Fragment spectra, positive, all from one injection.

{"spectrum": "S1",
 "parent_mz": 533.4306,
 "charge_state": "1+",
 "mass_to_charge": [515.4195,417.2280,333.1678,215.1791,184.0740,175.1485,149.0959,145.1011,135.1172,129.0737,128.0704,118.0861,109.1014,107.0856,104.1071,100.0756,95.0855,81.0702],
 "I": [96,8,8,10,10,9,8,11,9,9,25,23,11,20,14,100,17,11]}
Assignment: Fragments: 515.4195 C32H55N2O3+, 100.0756 C5H10NO+. Tentative composition C32H57N2O4+. Eluted at 5.1 min.

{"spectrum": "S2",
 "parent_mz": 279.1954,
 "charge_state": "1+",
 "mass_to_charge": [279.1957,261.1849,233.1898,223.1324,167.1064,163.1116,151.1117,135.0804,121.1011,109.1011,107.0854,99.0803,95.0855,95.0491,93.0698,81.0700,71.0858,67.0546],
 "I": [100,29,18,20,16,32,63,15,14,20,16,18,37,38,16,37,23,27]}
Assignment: Fragments: 261.1849 C17H25O2+, 163.1116 C11H15O+, 151.1117 C10H15O+, 95.0855 C7H11+, 95.0491 C6H7O+, 81.0700 C6H9+. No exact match. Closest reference: FA 18:3;O2 ([M+H-H2O]+ 293.2111), shifted by -14.0157 (-CH2). That gives C17H27O3+. The link is tentative. Eluted at 5.1 min.

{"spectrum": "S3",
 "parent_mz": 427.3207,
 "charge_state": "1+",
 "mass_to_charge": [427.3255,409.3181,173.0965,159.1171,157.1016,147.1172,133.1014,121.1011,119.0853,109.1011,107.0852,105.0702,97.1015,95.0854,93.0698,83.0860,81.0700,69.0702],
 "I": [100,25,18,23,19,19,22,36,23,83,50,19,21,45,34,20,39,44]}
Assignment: Peaks explained: 109.1011 C8H13+, 107.0852 C8H11+, 95.0854 C7H11+, 93.0698 C7H9+, 81.0700 C6H9+, 69.0702 C5H9+. Level 3: related to the [M+H-H2O]+ ion of enoxolone, CC1(C(=O)O)CCC2(C)CCC3(C)C(=CC(=O)C4C5(C)CCC(O)C(C)(C)C5CCC43C)C2C1, with -C2H2 (-26.0157 Da). Ion formula C28H43O3+. The formula is firmer than the structure. Eluted at 5.0 min.

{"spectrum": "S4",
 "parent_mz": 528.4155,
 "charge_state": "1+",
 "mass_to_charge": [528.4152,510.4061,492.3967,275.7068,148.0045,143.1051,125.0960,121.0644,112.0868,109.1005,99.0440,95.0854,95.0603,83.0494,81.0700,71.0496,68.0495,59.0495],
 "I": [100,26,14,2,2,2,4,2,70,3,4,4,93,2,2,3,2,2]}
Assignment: Peaks explained: 510.4061 C32H52N3O2+, 112.0868 C5H10N3+, 99.0440 C5H7O2+, 95.0603 C5H7N2+. Ion C32H54N3O3+, likely [M+H]+ of C32H53N3O3; structure open. Likely class: Steroids and steroid derivatives. Eluted at 4.8 min.
Structure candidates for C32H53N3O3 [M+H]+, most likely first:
CC(CCCC(C)C1CCC2C3C(O)CC4CC(O)CCC4(C)C3CCC12C)C(=O)NCCc1cnc[nH]1 (in silico) 7%
CCC1C(O)C2C3CCC(C(C)CC(C)C(=O)NCCc4cnc[nH]4)C3(C)CCC2C2(C)CCC(O)CC12 (in silico) 6%
none of these 87%

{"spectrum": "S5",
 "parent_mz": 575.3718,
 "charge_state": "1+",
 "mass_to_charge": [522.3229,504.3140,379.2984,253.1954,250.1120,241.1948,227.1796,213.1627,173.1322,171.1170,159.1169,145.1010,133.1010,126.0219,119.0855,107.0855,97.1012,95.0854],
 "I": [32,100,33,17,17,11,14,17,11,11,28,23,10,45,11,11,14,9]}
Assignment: Fragment formulas: 522.3229 C29H48NO5S+, 504.3140 C29H46NO4S+, 159.1169 C12H15+, 145.1010 C11H13+. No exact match. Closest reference: trihydroxycholestanoic acid, CC(CCCC(C)C1CCC2C3C(O)CC4CC(O)CCC4(C)C3CC(O)C12C)C(=O)O ([M+NH4]+ 468.3684), shifted by +107.0041 (+C2H5NO2S). Ion C29H55N2O7S+, neutral C29H51NO7S. Suggests taurine added as an amide. The scaffold is a hypothesis. Eluted at 4.7 min.

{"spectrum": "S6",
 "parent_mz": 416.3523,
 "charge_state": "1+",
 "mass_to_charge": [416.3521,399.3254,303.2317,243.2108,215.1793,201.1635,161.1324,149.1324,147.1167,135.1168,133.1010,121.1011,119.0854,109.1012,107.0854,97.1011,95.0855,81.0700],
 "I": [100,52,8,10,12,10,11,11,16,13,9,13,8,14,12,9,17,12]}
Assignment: Peaks explained: 399.3254 C27H43O2+, 95.0855 C7H11+. The ion is C27H46NO2+. Likely class: Steroids and steroid derivatives. Eluted at 5.0 min.

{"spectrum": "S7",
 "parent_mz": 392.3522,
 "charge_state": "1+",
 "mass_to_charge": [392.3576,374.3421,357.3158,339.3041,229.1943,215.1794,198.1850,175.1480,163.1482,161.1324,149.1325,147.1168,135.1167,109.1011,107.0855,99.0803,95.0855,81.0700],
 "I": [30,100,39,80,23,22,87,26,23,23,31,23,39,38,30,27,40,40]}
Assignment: Fragment formulas: 374.3421 C25H44NO+, 339.3041 C25H39+, 198.1850 C12H24NO+, 95.0855 C7H11+. The ion is C25H46NO2+. Eluted at 5.0 min.

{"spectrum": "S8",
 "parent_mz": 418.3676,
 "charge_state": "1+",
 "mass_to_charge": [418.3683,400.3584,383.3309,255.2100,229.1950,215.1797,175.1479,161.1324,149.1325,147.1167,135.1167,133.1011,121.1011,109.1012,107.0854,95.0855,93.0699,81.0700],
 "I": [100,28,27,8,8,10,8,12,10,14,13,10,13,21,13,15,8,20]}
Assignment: The ion is C27H48NO2+. Likely class: Steroids and steroid derivatives. Eluted at 4.8 min.

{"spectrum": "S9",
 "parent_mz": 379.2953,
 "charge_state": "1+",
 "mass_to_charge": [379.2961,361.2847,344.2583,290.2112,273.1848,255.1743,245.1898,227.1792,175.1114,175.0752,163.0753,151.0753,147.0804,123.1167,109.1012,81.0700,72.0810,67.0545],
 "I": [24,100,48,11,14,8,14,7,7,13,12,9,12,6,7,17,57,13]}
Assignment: Assigned ions: 361.2847 C22H37N2O2+, 72.0810 C4H10N+. Ion C22H39N2O3+, likely [M+H]+ of C22H38N2O3; structure open. Eluted at 4.6 min.

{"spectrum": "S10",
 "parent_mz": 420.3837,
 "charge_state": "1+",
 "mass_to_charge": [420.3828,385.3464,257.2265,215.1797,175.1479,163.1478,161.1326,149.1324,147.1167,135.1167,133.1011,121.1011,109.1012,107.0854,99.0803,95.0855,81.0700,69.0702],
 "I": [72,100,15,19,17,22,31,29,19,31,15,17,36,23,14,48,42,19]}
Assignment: Fragment formulas: 385.3464 C27H45O+, 95.0855 C7H11+. The ion is C27H50NO2+. Likely class: Steroids and steroid derivatives. Eluted at 5.1 min.

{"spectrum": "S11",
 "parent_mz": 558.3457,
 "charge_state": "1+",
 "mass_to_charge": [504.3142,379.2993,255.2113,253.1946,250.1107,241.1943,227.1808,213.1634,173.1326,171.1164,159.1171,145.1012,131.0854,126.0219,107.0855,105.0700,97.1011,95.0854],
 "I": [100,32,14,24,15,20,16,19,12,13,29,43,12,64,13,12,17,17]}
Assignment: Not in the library, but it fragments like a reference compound (CC(CCCNCCS(=O)(=O)O)C1CCC2C3C(O)CC4CC(O)CCC4(C)C3CC(O)C12C) offset by +56.0262 = +C3H4O. That gives C29H51NO7S ([M+H]+). The link is tentative. Eluted at 4.7 min.

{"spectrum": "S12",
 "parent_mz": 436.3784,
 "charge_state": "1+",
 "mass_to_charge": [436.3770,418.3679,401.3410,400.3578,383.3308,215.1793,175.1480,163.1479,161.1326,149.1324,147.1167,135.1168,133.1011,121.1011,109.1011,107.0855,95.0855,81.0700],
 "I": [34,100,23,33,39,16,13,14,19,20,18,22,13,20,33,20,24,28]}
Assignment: Assigned ions: 418.3679 C27H48NO2+, 400.3578 C27H46NO+, 383.3308 C27H43O+. The ion is C27H50NO3+. Likely class: Steroids and steroid derivatives. Eluted at 4.7 min.

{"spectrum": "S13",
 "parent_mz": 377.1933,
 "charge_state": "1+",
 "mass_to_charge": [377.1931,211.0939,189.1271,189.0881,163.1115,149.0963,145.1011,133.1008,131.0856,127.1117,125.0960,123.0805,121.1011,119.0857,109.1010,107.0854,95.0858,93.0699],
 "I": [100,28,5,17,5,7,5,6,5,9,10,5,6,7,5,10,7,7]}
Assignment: The ion is C19H30NaO6+. This ion alone may not settle the call. Eluted at 5.0 min.

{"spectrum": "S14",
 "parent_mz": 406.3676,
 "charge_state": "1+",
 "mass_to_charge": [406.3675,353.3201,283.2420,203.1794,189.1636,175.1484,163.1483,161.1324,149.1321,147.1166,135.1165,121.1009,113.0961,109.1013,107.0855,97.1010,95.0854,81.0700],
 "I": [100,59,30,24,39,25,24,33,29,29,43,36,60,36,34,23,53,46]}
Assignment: Assigned ions: 353.3201 C26H41+, 113.0961 C7H13O+. The ion is C26H48NO2+. Likely class: Steroids and steroid derivatives. Eluted at 4.6 min.

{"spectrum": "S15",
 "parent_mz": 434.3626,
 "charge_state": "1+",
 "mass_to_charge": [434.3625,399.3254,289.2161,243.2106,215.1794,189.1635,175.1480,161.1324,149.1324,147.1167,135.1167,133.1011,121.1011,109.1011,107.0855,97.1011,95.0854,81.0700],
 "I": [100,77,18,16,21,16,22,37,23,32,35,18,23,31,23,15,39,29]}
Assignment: Fragment formulas: 399.3254 C27H43O2+, 161.1324 C12H17+, 135.1167 C10H15+, 95.0854 C7H11+. The ion is C27H48NO3+. Likely class: Steroids and steroid derivatives. Eluted at 4.8 min.

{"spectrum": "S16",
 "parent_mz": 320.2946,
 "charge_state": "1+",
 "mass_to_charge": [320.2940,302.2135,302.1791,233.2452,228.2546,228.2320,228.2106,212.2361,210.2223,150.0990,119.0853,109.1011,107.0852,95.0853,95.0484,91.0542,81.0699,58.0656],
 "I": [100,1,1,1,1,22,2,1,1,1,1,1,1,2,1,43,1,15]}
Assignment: Assigned ions: 228.2320 C14H30NO+, 95.0853 C7H11+, 91.0542 C7H7+, 58.0656 C3H8N+. Ion C21H38NO+, likely [M]+ of C21H38NO; structure open. Likely class: Benzene and substituted derivatives. Eluted at 4.5 min.
Structure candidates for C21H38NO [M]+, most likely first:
benzyl-(12-hydroxydodecyl)-dimethylazanium, C[N+](C)(CCCCCCCCCCCCO)Cc1ccccc1 48%
benzyl-(2-hydroxydodecyl)-dimethylazanium, CCCCCCCCCCC(O)C[N+](C)(C)Cc1ccccc1 12%
benzyl-(11-hydroxydodecyl)-dimethylazanium, CC(O)CCCCCCCCCC[N+](C)(C)Cc1ccccc1 10%
none of these 30%

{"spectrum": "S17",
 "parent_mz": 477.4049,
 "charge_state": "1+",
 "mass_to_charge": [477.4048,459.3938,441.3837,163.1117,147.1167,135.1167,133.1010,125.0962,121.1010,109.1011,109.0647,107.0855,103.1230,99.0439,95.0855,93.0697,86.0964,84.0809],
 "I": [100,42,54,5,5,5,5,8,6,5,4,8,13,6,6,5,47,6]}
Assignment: Assigned ions: 441.3837 C29H49N2O+, 86.0964 C5H12N+. Ion C29H53N2O3+, likely [M+H]+ of C29H52N2O3; structure open. Likely class: Steroids and steroid derivatives. Eluted at 4.7 min.
Structure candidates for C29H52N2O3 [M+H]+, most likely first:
CC(CCC(=O)NCCCCCN)C1CCC2C3CC(O)C4CC(O)CCC4(C)C3CCC12C (in silico) 19%
none of these 81%

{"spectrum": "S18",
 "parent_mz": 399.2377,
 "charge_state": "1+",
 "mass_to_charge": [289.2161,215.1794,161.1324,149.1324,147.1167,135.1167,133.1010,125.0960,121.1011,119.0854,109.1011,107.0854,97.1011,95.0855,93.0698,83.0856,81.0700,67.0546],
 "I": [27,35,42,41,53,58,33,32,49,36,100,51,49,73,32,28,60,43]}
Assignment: Fragment formulas: 109.1011 C8H13+, 95.0855 C7H11+, 81.0700 C6H9+. Tentative composition C21H35O7+. Eluted at 4.9 min.

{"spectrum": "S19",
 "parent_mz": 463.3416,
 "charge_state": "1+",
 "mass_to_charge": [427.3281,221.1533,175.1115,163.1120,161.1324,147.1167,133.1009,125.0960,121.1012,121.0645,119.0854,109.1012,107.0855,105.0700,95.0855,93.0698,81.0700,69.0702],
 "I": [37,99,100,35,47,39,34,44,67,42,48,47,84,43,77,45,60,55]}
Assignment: The ion is C28H47O5+. Eluted at 5.0 min.

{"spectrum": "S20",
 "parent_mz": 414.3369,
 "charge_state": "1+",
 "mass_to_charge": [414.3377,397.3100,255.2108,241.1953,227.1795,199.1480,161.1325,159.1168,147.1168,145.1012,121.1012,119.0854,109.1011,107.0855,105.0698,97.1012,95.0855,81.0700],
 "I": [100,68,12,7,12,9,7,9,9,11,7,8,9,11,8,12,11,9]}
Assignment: Assigned ions: 397.3100 C27H41O2+, 255.2108 C19H27+, 227.1795 C17H23+, 145.1012 C11H13+, 107.0855 C8H11+, 97.1012 C7H13+. The ion is C27H44NO2+. Likely class: Steroids and steroid derivatives. Eluted at 5.0 min.

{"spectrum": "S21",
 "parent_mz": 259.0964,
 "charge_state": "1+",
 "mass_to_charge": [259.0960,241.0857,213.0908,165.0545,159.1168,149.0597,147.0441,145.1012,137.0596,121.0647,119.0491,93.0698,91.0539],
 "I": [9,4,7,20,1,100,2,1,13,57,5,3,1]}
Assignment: O-Desmethylangolensin, CC(C(=O)c1ccc(O)cc1O)c1ccc(O)cc1; C15H14O4, [M+H]+. No standard was run. Likely class: Stilbenes. Eluted at 4.5 min.
Structure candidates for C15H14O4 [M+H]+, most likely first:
O-Desmethylangolensin, CC(C(=O)c1ccc(O)cc1O)c1ccc(O)cc1 97%
none of these 3%

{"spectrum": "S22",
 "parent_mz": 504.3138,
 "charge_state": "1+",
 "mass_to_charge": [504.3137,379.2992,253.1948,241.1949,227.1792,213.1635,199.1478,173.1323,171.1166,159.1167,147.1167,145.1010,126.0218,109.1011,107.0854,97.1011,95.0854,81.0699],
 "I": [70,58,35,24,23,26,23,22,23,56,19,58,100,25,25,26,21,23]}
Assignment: Assigned ions: 379.2992 C27H39O+, 159.1167 C12H15+, 145.1010 C11H13+, 126.0218 C2H8NO3S+. Level 4: C29H46NO4S+. Eluted at 4.7 min.

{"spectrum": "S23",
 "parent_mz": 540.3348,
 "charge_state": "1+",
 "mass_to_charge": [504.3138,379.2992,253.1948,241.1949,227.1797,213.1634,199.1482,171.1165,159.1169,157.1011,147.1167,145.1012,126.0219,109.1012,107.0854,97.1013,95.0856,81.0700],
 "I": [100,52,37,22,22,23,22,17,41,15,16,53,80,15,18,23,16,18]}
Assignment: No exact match. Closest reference: (((3a,7a,22S)-3,7,22-trihydroxy-24-oxocholan-24-yl)amino)ethanesulfonic acid, CC(CC(O)C(=O)NCCS(=O)(=O)O)C1CCC2C3C(O)CC4CC(O)CCC4(C)C3CCC12C ([M+H-H2O]+ 498.2884), shifted by +42.0470 (+C3H6). Ion formula C29H50NO6S+. The formula is firmer than the structure. Eluted at 4.7 min.

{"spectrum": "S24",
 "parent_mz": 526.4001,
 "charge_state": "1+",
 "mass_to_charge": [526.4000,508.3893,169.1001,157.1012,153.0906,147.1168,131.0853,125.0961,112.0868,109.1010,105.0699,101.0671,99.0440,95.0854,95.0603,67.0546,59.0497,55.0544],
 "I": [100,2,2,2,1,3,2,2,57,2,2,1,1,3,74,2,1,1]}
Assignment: Peaks explained: 112.0868 C5H10N3+, 95.0854 C7H11+, 95.0603 C5H7N2+. Ion C32H52N3O3+, likely [M+H]+ of C32H51N3O3; structure open. Likely class: Steroids and steroid derivatives. Eluted at 5.0 min.
Structure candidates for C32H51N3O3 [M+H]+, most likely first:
CC(CCCC(C)C1CCC2C3C(=O)CC4CC(O)CCC4(C)C3CCC12C)C(=O)NCCc1cnc[nH]1 (in silico) 14%
none of these 86%

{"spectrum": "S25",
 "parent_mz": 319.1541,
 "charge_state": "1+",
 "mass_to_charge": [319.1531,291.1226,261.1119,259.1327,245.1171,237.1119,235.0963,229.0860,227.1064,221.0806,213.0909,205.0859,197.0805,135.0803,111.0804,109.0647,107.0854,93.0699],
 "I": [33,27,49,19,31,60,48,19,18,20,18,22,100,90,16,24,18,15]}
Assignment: Main product ions: 261.1119 C15H17O4+, 237.1119 C13H17O4+, 197.0805 C10H13O4+, 135.0803 C9H11O+. Ion C18H23O5+, likely [M+H]+ of C18H22O5; structure open. Eluted at 5.2 min.

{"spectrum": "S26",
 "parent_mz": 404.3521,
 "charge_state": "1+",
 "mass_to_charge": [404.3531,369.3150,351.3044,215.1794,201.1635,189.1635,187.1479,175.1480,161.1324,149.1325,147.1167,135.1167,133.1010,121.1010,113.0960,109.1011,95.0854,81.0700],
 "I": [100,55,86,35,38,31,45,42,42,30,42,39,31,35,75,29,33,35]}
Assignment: Assigned ions: 369.3150 C26H41O+, 351.3044 C26H39+, 113.0960 C7H13O+. Tentative composition C26H46NO2+. Likely class: Steroids and steroid derivatives. Eluted at 4.8 min.

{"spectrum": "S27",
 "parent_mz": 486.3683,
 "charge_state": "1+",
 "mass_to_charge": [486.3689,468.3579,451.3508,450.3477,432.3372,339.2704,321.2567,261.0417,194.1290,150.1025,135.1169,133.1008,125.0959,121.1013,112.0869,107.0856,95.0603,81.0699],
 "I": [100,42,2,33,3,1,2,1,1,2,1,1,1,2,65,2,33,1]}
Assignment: Main product ions: 468.3579 C29H46N3O2+, 112.0869 C5H10N3+, 95.0603 C5H7N2+. Ion C29H48N3O3+, likely [M+H]+ of C29H47N3O3; structure open. Likely class: Steroids and steroid derivatives. Eluted at 4.6 min.
Structure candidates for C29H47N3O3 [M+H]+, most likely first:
CC(CCC(=O)NCCc1cnc[nH]1)C1CCC2C3CC(O)C4CC(O)CCC4(C)C3CCC12C (in silico) 10%
none of these 90%

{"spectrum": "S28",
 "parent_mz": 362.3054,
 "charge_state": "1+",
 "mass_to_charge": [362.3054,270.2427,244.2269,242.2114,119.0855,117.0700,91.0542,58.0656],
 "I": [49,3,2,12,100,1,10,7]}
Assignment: Fragment formulas: 242.2114 C14H28NO2+, 119.0855 C9H11+. The ion is C23H40NO2+. Eluted at 5.0 min.

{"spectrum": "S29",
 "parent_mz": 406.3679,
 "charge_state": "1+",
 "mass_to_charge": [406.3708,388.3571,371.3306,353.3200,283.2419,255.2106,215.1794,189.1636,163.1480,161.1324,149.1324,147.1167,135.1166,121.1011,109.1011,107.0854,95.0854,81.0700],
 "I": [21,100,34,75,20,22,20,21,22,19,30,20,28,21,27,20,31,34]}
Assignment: Peaks explained: 388.3571 C26H46NO+, 353.3200 C26H41+. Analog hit: rosiptor | C=C1CCC2C(CN)C(C3(C)CCC(O)CC3CO)CCC12C | [M+H]+ | delta +84.0939 | +C6H12. Ion C26H48NO2+, neutral C26H47NO2. The scaffold is a hypothesis. Eluted at 5.2 min.

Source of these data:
Source given for the study: environmental samples
MS platform: Q Exactive
Study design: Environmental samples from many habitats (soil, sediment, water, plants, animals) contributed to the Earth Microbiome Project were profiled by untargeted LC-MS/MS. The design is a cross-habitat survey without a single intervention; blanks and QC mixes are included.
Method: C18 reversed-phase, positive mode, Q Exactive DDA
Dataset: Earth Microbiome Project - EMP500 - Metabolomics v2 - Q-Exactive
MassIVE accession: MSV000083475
